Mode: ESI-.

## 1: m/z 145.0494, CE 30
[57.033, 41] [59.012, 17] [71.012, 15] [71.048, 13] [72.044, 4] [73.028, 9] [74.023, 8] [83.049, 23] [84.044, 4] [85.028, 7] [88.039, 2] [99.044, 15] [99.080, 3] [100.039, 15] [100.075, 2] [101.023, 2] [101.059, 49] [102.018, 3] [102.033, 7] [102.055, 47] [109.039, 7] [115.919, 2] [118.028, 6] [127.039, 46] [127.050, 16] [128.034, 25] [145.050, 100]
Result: The ion is C6H9O4-. Retention time: 1.7 min.
Annotated peaks: 145.050 precursor | 127.039 C6H7O3- (loss of H2O) | 101.059 C5H9O2- (loss of CO2) | 101.023 C4H5O3- (loss of C2H4O) | 99.044 C5H7O2- (loss of CH2O2) | 85.028 C4H5O2- (loss of C2H4O2) | 83.049 C5H7O- (loss of CH2O3) | 73.028 C3H5O2- (loss of C3H4O2) | 71.048 C4H7O- (loss of C2H2O3) | 71.012 C3H3O2- (loss of C3H6O2) | 59.012 C2H3O2- (loss of C4H6O2) | 57.033 C3H5O- (loss of C3H4O3)

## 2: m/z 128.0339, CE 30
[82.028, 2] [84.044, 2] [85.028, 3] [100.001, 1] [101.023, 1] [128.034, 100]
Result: The ion is C5H6NO3-. Retention time: 1.7 min.
Annotated peaks: 128.034 precursor | 101.023 C4H5O3- (loss of HCN) | 85.028 C4H5O2- (loss of HNCO) | 84.044 C4H6NO- (loss of CO2) | 82.028 C4H4NO- (loss of CH2O2)

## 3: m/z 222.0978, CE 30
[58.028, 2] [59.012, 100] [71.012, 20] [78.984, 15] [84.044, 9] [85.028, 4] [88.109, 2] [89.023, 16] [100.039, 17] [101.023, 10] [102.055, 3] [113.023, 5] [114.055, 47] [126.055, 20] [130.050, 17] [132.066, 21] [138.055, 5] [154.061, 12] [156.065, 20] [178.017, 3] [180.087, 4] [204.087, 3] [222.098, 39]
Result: Ion C8H16NO6-, likely [M-H]- of C8H17NO6; structure open. Likely class: Organooxygen compounds. Retention time: 1.7 min.
Annotated peaks: 222.098 precursor | 156.065 C7H10NO3- (loss of CH6O3) | 138.055 C7H8NO2- (loss of CH8O4) | 132.066 C5H10NO3- (loss of C3H6O3) | 130.050 C5H8NO3- (loss of C3H8O3) | 126.055 C6H8NO2- (loss of C2H8O4) | 114.055 C5H8NO2- | 113.023 C5H5O3- | 101.023 C4H5O3- | 100.039 C4H6NO2- | 89.023 C3H5O3- | 84.044 C4H6NO- | 71.012 C3H3O2- | 59.012 C2H3O2-
Candidates for C8H17NO6 [M-H]-, with the chance of each: N-(1,3,4,5,6-pentahydroxyhexan-2-yl)acetamide, CC(=O)NC(CO)C(O)C(O)C(O)CO (15%) | O=C(CNCCO)C(O)C(O)C(O)CO (in silico) (4%) | none of these (81%)

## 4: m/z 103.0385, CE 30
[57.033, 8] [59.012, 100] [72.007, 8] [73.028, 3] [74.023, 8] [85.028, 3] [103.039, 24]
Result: The ion is C4H7O3-. Retention time: 1.8 min.
Annotated peaks: 103.039 precursor | 59.012 C2H3O2- (loss of C2H4O) | 57.033 C3H5O- (loss of CH2O2)

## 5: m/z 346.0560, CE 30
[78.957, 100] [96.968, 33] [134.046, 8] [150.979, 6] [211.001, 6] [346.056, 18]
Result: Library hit: adenosine 5'-monophosphate; C10H14N5O7P; [M-H]-; Nc1ncnc2c1ncn2C1OC(COP(=O)(O)O)C(O)C1O. Could also be 3'-AMP (Nc1ncnc2c1ncn2C1OC(CO)C(OP(=O)(O)O)C1O). Compound class: Nucleosides, nucleotides, and analogues > Purine nucleotides. Retention time: 1.8 min.
Annotated peaks: 346.056 precursor | 96.968 H2O4P- | 78.957 O3P-

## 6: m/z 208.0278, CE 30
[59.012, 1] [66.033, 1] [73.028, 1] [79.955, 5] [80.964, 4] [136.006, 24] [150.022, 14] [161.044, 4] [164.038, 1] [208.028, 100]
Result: Ion formula probably C6H10NO5S-. Retention time: 1.8 min.
Annotated peaks: 208.028 precursor | 164.038 C5H10NO3S- (loss of CO2) | 161.044 C6H9O5- (loss of HNS) | 150.022 C4H8NO3S- (loss of C2H2O2) | 136.006 C3H6NO3S- (loss of C3H4O2) | 80.964 HO3S- | 73.028 C3H5O2-

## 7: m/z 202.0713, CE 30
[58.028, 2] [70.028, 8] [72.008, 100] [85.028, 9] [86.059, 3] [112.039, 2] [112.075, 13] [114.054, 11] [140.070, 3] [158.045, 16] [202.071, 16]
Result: The ion is C8H12NO5-. Likely class: Carboxylic acids and derivatives. Retention time: 1.8 min.
Annotated peaks: 202.071 precursor | 158.045 C6H8NO4- (loss of C2H4O) | 114.054 C5H8NO2- (loss of C3H4O3) | 112.075 C6H10NO- (loss of C2H2O4) | 85.028 C4H5O2- | 72.008 C2H2NO2- | 70.028 C3H4NO-

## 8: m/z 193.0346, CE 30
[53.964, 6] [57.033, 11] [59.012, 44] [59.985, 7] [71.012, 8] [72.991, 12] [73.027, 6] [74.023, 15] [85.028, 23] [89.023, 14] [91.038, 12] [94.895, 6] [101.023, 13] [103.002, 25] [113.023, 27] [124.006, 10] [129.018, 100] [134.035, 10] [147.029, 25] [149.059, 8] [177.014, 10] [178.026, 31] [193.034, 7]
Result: The ion is C6H9O7-. Retention time: 1.8 min.
Annotated peaks: 193.034 precursor | 147.029 C5H7O5- (loss of CH2O2) | 129.018 C5H5O4- (loss of CH2O2 + H2O) | 113.023 C5H5O3- (loss of CH4O4) | 103.002 C3H3O4- (loss of C3H6O3) | 101.023 C4H5O3- (loss of C2H4O4) | 91.038 C3H7O3- | 89.023 C3H5O3- | 85.028 C4H5O2- | 73.027 C3H5O2- | 72.991 C2HO3- | 71.012 C3H3O2- | 59.012 C2H3O2- | 57.033 C3H5O-

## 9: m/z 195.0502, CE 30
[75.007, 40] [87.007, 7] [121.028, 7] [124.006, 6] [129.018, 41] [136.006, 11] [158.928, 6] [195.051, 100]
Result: The ion is C6H11O7-. Likely class: Organooxygen compounds. Retention time: 1.8 min.
Annotated peaks: 195.051 precursor | 129.018 C5H5O4- (loss of CH6O3) | 87.007 C3H3O3- | 75.007 C2H3O3-

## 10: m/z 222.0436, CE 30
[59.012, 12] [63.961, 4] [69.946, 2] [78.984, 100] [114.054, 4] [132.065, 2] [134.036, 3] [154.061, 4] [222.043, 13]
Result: Ion C7H12NO5S-, likely [M-H]- of C7H13NO5S; structure open. Likely class: Carboxylic acids and derivatives. Retention time: 1.8 min.
Annotated peaks: 222.043 precursor | 78.984 CH3O2S- | 59.012 C2H3O2-
Candidates for C7H13NO5S [M-H]-, with the chance of each: N-acetyl-methionine sulfone, CC(=O)NC(CCS(C)(=O)=O)C(=O)O (45%) | none of these (55%)

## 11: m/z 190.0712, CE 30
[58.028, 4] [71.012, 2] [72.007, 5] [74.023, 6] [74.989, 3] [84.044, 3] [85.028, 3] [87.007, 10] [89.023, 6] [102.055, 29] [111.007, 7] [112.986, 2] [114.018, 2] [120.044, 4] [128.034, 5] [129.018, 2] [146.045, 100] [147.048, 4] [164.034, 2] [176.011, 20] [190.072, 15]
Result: The ion is C7H12NO5-. Likely class: Carboxylic acids and derivatives. Retention time: 1.8 min.
Annotated peaks: 190.072 precursor | 146.045 C5H8NO4- (loss of C2H4O) | 128.034 C5H6NO3- (loss of C2H6O2) | 111.007 C5H3O3- (loss of C2H9NO2) | 102.055 C4H8NO2- (loss of C3H4O3) | 89.023 C3H5O3- | 87.007 C3H3O3- | 74.023 C2H4NO2- | 72.007 C2H2NO2- | 58.028 C2H4NO-

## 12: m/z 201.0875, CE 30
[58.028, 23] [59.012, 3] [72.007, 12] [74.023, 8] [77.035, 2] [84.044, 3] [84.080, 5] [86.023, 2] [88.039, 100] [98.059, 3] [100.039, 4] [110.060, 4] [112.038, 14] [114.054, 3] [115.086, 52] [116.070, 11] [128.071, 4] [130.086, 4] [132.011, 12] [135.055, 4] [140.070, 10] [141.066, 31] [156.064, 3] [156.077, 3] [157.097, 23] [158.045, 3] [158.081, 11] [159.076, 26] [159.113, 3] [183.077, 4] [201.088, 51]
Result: The ion is C8H13N2O4-. Likely class: Carboxylic acids and derivatives. Retention time: 1.8 min.
Annotated peaks: 201.088 precursor | 183.077 C8H11N2O3- (loss of H2O) | 159.076 C6H11N2O3- (loss of C2H2O) | 158.081 C7H12NO3- (loss of HNCO) | 157.097 C7H13N2O2- (loss of CO2) | 141.066 C6H9N2O2- (loss of C2H4O2) | 140.070 C7H10NO2- (loss of CH3NO2) | 128.071 C6H10NO2- (loss of C2H3NO2) | 116.070 C5H10NO2- (loss of C3H3NO2) | 115.086 C5H11N2O- (loss of C3H2O3) | 112.038 C5H6NO2- (loss of C3H7NO2) | 110.060 C6H8NO- (loss of C2H5NO3) | 100.039 C4H6NO2- | 88.039 C3H6NO2- | 84.080 C5H10N- | 74.023 C2H4NO2- | 72.007 C2H2NO2- | 58.028 C2H4NO-

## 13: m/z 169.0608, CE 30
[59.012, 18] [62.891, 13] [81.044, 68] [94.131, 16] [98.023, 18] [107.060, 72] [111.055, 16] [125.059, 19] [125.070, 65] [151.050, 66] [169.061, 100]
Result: Ion formula probably C7H9N2O3-. Retention time: 1.8 min.
Annotated peaks: 169.061 precursor | 151.050 C7H7N2O2- (loss of H2O) | 125.070 C6H9N2O- (loss of CO2) | 111.055 C5H7N2O- (loss of C2H2O2) | 107.060 C6H7N2- (loss of CH2O3) | 98.023 C4H4NO2- (loss of C3H5NO) | 81.044 C4H5N2- (loss of C3H4O3) | 59.012 C2H3O2-

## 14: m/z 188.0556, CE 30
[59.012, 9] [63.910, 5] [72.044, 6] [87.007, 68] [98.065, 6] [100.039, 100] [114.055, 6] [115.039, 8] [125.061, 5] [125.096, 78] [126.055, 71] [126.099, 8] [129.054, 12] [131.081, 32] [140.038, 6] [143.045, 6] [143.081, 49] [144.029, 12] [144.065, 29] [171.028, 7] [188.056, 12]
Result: The ion is C7H10NO5-. Retention time: 1.9 min.
Annotated peaks: 188.056 precursor | 171.028 C7H7O5- (loss of NH3) | 144.065 C6H10NO3- (loss of CO2) | 144.029 C5H6NO4- (loss of C2H4O) | 129.054 C6H9O3- (loss of CHNO2) | 126.055 C6H8NO2- (loss of CH2O3) | 115.039 C5H7O3- (loss of C2H3NO2) | 114.055 C5H8NO2- (loss of C2H2O3) | 100.039 C4H6NO2- (loss of C3H4O3) | 87.007 C3H3O3- | 72.044 C3H6NO- | 59.012 C2H3O2-

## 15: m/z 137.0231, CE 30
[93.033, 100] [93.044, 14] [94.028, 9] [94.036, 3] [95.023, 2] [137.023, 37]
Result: Ion C7H5O3-, likely [M-H]- of C7H6O3; structure open. Retention time: 1.9 min.
Annotated peaks: 137.023 precursor | 93.033 C6H5O- (loss of CO2)
Candidates for C7H6O3 [M-H]-, with the chance of each: 4-Hydroxybenzoic acid, O=C(O)c1ccc(O)cc1 (24%) | Salicylic acid, O=C(O)c1ccccc1O (15%) | 3-oxocyclohexa-1,4-diene-1-carboxylic acid, O=C1C=CCC(C(=O)O)=C1 (3%) | none of these (58%)

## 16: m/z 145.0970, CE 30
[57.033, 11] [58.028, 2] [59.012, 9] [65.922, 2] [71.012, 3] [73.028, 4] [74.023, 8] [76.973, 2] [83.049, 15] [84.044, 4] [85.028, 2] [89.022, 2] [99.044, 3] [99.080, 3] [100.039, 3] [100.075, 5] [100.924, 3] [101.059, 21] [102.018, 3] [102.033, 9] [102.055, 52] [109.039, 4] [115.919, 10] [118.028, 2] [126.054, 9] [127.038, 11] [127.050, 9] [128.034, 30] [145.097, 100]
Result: Ion C6H13N2O2-, likely [M-H]- of C6H14N2O2; structure open. Likely class: Carboxylic acids and derivatives. Retention time: 1.9 min.
Annotated peaks: 145.097 precursor | 102.055 C4H8NO2- (loss of C2H5N) | 101.059 C5H9O2- (loss of CH4N2) | 100.075 C5H10NO- (loss of CH3NO) | 100.039 C4H6NO2- (loss of C2H7N) | 99.044 C5H7O2- (loss of CH6N2) | 85.028 C4H5O2- (loss of C2H8N2) | 84.044 C4H6NO- (loss of C2H7NO) | 83.049 C5H7O- (loss of CH6N2O) | 74.023 C2H4NO2- (loss of C4H9N) | 73.028 C3H5O2- (loss of C3H8N2) | 71.012 C3H3O2- (loss of C3H10N2) | 59.012 C2H3O2- (loss of C4H10N2) | 58.028 C2H4NO- (loss of C4H9NO) | 57.033 C3H5O- (loss of C3H8N2O)

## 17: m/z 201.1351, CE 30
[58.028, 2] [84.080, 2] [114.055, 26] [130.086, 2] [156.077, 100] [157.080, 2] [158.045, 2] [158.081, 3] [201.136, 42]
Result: Ion C8H17N4O2-, likely [M-H]- of C8H18N4O2; structure open. Retention time: 1.9 min.
Annotated peaks: 201.136 precursor | 156.077 C6H10N3O2- (loss of C2H7N) | 114.055 C5H8NO2- (loss of C3H9N3)
Candidates for C8H18N4O2 [M-H]-, with the chance of each: N,N-dimethylarginine, [H]N=C(NCCCC(N)C(=O)O)N(C)C (14%) | none of these (86%)

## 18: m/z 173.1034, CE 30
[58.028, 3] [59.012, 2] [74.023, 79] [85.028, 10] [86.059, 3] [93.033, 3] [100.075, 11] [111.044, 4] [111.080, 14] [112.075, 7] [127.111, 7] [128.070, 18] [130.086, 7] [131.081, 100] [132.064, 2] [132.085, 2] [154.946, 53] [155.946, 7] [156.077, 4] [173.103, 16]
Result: Ion C6H13N4O2-, likely [M-H]- of C6H14N4O2; structure open. Retention time: 1.9 min.
Annotated peaks: 173.103 precursor | 131.081 C5H11N2O2- (loss of CH2N2) | 100.075 C5H10NO- (loss of CH3N3O) | 85.028 C4H5O2- (loss of C2H8N4) | 74.023 C2H4NO2- (loss of C4H9N3)
Candidates for C6H14N4O2 [M-H]-, with the chance of each: Arginine, NC(N)=NCCCC(N)C(=O)O (38%) | 2-[3-(diaminomethylideneamino)propylamino]acetic acid, NC(N)=NCCCNCC(=O)O (18%) | 2-amino-4-[carbamimidoyl(methyl)amino]butanoic acid, CN(CCC(N)C(=O)O)C(=N)N (5%) | 2-[1-(diaminomethylideneamino)propylamino]acetic acid, CCC(N=C(N)N)NCC(=O)O (3%) | none of these (36%)

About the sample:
Species: Mus musculus
Acquired on: Thermo Q Exactive Orbitrap
Preparation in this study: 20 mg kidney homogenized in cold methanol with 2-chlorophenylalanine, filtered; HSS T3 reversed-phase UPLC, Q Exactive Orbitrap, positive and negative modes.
Method: negative mode
Material: kidney
Treatment: unilateral ischemia-reperfusion (UIR)
Strain: C57BL/6
Time: day 21 after surgery
Project: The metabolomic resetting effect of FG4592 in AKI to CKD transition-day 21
